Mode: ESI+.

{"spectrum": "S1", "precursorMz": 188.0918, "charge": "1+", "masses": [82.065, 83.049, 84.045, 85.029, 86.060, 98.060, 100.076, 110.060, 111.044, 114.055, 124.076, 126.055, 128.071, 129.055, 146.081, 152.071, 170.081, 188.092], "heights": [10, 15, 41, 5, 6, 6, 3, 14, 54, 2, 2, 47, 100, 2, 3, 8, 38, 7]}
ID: The ion is C8H14NO4+. Class: Organooxygen compounds. May be an in-source fragment. Confidence 1.00. RT 61 s.

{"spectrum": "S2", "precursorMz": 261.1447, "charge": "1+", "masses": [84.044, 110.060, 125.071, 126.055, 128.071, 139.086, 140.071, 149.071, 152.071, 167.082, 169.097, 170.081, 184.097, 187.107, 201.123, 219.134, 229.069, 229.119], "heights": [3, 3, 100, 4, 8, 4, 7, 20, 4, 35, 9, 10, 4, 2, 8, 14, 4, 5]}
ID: Ion C11H21N2O5+, likely [M+H]+ of C11H20N2O5; structure open. Confidence 0.91. RT 75 s.

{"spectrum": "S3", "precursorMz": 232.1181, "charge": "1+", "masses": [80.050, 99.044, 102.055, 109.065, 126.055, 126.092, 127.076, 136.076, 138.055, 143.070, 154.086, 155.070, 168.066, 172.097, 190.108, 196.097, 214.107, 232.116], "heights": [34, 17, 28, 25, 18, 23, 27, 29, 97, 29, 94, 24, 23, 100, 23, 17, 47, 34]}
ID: Fragment formulas: 214.107 C10H16NO4+, 172.097 C8H14NO3+, 154.086 C8H12NO2+, 138.055 C7H8NO2+. The ion is C10H18NO5+. Confidence 1.00. RT 103 s.

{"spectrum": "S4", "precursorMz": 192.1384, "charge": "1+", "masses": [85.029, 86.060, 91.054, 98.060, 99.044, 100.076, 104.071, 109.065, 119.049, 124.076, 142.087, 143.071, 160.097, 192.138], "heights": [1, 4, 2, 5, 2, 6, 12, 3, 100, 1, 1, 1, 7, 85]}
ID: The ion is C12H18NO+. Class: Benzene and substituted derivatives. Confidence 1.00. RT 56 s.

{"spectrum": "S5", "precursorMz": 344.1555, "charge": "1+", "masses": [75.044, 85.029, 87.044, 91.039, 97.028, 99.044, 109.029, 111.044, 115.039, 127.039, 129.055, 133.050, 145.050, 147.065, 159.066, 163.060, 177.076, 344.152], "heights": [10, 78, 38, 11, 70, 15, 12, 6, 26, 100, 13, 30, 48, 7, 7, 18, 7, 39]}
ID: Ion C12H26NO10+, likely [M+NH4]+ of C12H22O10; structure open. Class: Organooxygen compounds. Confidence 0.99. RT 42 s.

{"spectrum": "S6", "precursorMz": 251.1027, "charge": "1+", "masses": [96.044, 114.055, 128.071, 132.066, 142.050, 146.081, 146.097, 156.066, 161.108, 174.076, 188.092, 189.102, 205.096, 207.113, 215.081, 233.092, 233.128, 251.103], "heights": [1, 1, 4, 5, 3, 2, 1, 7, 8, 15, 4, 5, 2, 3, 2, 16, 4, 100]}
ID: Peaks explained: 233.092 C12H13N2O3+, 174.076 C7H12NO4+, 161.108 C10H13N2+. The ion is C12H15N2O4+. Confidence 0.99. RT 99 s.

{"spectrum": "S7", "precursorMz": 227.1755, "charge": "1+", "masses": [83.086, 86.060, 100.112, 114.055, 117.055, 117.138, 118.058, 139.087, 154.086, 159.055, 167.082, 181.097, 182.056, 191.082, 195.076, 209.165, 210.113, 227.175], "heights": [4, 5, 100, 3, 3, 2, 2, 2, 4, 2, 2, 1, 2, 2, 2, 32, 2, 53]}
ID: The ion is C12H23N2O2+. Confidence 1.00. RT 84 s.

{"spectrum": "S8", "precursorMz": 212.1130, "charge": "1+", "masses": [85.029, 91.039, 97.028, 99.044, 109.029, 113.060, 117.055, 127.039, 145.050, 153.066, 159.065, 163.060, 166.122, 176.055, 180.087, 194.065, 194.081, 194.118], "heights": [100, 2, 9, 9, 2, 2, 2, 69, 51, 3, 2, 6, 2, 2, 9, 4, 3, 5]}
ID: Ion C7H18NO6+, likely [M+NH4]+ of C7H14O6; structure open. Class: Organooxygen compounds. Confidence 0.97. RT 52 s.
Chance of each structure for C7H14O6 [M+NH4]+: 0.50 Methyl beta-galactoside, COC1OC(CO)C(O)C(O)C1O; 0.11 1-(5-hydroxy-4-methoxy-1,3-dioxan-2-yl)ethane-1,2-diol, COC1OC(C(O)CO)OCC1O; 0.39 not listed

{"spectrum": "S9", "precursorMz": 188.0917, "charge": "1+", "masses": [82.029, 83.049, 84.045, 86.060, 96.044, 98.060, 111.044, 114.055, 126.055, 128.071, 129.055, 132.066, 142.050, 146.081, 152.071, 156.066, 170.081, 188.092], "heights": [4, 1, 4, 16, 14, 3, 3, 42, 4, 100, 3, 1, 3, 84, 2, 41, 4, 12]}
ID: Fragment formulas: 146.081 C6H12NO3+, 128.071 C6H10NO2+. The ion is C8H14NO4+. Class: Organooxygen compounds. Confidence 1.00. RT 98 s.

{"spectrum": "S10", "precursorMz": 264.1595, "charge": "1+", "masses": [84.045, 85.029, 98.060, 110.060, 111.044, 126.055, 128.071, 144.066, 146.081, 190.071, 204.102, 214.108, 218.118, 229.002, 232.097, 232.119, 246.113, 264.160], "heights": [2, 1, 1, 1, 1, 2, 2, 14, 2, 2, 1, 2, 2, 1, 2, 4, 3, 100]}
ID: The ion is C15H22NO3+. Confidence 0.95. RT 81 s.

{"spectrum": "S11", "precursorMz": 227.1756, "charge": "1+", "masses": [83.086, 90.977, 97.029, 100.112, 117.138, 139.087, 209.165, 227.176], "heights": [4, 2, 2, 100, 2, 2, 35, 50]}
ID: Assigned ions: 209.165 C12H21N2O+, 100.112 C6H14N+. The ion is C12H23N2O2+. Confidence 1.00. RT 47 s.

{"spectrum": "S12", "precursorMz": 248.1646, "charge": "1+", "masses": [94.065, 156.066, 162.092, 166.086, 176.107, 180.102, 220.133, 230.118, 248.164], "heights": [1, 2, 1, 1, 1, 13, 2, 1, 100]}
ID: The ion is C15H22NO2+. Confidence 0.99. RT 118 s.

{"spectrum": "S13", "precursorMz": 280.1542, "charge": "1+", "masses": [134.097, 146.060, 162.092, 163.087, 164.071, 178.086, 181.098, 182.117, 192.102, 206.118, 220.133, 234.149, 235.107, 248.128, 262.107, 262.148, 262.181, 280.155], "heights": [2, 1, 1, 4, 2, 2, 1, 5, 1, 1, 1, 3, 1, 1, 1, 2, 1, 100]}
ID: The ion is C15H22NO4+. Confidence 0.98. RT 108 s.

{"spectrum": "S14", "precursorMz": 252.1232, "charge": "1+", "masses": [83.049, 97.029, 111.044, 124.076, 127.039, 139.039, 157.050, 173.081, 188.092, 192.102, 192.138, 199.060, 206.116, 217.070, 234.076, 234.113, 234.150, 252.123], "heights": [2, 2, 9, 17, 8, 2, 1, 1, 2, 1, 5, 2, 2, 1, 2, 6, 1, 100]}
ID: Ion C13H18NO4+, likely [M+H]+ of C13H17NO4; structure open. Confidence 0.88. RT 69 s.

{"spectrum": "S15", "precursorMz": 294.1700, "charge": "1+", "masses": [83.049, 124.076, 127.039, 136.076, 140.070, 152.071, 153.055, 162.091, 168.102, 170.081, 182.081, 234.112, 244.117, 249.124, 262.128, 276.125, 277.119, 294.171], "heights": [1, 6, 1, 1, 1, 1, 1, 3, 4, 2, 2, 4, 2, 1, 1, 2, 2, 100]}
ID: Fragment formulas: 234.112 C13H16NO3+, 168.102 C9H14NO2+, 162.091 C10H12NO+, 124.076 C7H10NO+. Tentative composition C16H24NO4+. Confidence 0.87. RT 87 s.

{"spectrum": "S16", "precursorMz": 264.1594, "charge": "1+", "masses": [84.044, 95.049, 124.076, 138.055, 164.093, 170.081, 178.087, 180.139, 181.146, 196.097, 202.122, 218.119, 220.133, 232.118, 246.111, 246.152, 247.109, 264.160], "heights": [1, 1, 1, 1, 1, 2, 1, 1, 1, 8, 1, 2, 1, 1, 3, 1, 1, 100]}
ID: Main product ions: 196.097 C10H14NO3+, 170.081 C8H12NO3+, 84.044 C4H6NO+. The ion is C15H22NO3+. Confidence 0.91. RT 108 s.

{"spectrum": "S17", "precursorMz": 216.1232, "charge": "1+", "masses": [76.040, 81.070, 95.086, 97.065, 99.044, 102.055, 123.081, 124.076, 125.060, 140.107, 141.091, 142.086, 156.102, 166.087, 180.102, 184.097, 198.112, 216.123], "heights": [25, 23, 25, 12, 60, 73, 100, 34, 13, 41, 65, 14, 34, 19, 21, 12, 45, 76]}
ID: Fragment formulas: 141.091 C8H13O2+, 123.081 C8H11O+, 102.055 C4H8NO2+, 99.044 C5H7O2+. Ion C10H18NO4+, likely [M+H]+ of C10H17NO4; structure open. Class: Carboxylic acids and derivatives. Confidence 0.89. RT 87 s.

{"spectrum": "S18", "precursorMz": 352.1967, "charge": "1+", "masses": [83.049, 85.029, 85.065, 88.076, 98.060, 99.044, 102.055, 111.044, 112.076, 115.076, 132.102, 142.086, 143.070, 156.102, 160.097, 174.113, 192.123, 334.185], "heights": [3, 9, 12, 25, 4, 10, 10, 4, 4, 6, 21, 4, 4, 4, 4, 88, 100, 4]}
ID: Fragments: 192.123 C8H18NO4+, 174.113 C8H16NO3+, 132.102 C6H14NO2+, 88.076 C4H10NO+. The ion is C15H30NO8+. Class: Organooxygen compounds. Confidence 0.99. RT 104 s.

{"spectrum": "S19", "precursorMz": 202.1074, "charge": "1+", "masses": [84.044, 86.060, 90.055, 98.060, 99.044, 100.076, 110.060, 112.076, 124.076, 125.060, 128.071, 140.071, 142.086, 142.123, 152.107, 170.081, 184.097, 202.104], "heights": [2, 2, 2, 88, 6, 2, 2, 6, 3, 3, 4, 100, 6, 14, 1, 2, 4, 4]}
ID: The ion is C9H16NO4+. This ion alone may not settle the call. Confidence 0.94. RT 111 s.

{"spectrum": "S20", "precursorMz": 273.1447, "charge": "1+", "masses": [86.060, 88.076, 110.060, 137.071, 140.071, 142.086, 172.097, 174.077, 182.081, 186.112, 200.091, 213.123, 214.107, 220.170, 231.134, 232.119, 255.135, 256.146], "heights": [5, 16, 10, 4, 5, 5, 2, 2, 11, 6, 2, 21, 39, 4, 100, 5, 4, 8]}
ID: The ion is C12H21N2O5+. Confidence 0.99. RT 94 s.

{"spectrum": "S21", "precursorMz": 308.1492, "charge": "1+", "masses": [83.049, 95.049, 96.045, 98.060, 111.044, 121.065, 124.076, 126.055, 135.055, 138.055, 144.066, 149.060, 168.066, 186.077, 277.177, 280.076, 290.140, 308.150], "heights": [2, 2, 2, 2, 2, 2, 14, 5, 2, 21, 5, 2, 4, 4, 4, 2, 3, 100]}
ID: Fragment formulas: 138.055 C7H8NO2+, 124.076 C7H10NO+. The ion is C16H22NO5+. Confidence 0.92. RT 91 s.
Chance of each structure for C16H23NO6 [M+H-H2O]+: 0.08 CC(=O)NC1C(Oc2ccc(C)c(C)c2)OC(CO)C(O)C1O; 0.05 CC(=O)NC1C(Oc2ccc(C)cc2C)OC(CO)C(O)C1O; 0.05 CC(=O)NC1C(Oc2cc(C)ccc2C)OC(CO)C(O)C1O; 0.04 CCc1cccc(OC2OC(CO)C(O)C(O)C2NC(C)=O)c1; 0.78 not listed

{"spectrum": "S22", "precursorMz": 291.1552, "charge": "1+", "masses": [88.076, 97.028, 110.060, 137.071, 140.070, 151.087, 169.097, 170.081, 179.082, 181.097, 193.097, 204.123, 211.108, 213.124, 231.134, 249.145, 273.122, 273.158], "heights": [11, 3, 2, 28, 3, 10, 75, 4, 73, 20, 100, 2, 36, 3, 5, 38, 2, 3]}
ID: Ion C12H23N2O6+, likely [M+H]+ of C12H22N2O6; structure open. Confidence 0.96. RT 73 s.

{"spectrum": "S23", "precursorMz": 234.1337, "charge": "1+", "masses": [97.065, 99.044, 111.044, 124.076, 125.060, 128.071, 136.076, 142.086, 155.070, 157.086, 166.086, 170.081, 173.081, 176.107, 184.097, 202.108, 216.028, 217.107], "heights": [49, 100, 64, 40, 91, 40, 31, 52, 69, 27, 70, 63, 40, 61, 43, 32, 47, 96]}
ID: The ion is C10H20NO5+. Confidence 1.00. RT 83 s.

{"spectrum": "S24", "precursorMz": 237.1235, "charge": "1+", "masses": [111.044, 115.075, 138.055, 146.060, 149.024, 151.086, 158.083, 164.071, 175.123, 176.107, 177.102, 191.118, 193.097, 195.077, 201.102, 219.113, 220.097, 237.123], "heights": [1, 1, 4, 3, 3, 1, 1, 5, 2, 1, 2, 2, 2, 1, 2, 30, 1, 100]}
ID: The ion is C12H17N2O3+. Confidence 0.99. RT 111 s.

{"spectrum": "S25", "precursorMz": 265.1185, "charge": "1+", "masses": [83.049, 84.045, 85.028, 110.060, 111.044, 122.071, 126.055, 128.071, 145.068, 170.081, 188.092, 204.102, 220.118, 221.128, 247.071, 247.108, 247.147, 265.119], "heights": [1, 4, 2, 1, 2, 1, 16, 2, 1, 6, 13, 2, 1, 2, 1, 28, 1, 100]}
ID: Fragments: 247.108 C13H15N2O3+, 188.092 C8H14NO4+, 170.081 C8H12NO3+, 126.055 C6H8NO2+. The ion is C13H17N2O4+. Confidence 0.99. RT 75 s.

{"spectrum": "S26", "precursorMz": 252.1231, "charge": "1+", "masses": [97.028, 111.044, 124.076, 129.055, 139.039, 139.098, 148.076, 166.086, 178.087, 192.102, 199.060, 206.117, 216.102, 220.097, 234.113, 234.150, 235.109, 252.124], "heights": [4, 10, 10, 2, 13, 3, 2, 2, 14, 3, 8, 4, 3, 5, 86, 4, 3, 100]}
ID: Ion C13H18NO4+, likely [M+H]+ of C13H17NO4; structure open. Confidence 0.96. RT 104 s.

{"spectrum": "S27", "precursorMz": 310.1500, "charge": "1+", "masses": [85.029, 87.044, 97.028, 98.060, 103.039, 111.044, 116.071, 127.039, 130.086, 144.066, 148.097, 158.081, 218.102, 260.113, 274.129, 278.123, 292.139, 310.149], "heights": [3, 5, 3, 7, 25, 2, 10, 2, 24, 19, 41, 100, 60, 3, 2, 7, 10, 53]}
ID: Assigned ions: 218.102 C9H16NO5+, 158.081 C7H12NO3+. The ion is C12H24NO8+. Confidence 0.97. RT 43 s.

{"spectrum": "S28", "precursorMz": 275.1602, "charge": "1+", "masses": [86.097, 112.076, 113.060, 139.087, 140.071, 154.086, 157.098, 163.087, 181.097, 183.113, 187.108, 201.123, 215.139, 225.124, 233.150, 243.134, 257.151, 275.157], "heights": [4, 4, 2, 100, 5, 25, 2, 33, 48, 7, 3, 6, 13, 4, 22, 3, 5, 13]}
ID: The ion is C12H23N2O5+. Confidence 0.95. RT 117 s.

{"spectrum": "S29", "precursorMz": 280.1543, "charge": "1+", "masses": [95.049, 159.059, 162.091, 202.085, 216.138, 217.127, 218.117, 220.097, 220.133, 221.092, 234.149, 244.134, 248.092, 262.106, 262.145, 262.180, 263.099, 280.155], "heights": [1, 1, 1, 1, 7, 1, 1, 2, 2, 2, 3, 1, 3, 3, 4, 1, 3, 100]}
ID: The ion is C15H22NO4+. Confidence 0.99. RT 86 s.

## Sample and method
Mass spectrometer: Q Exactive
Material: DOM standard
Run type: standard
Dataset: Moorea2021 Diel PearlJam Recharge
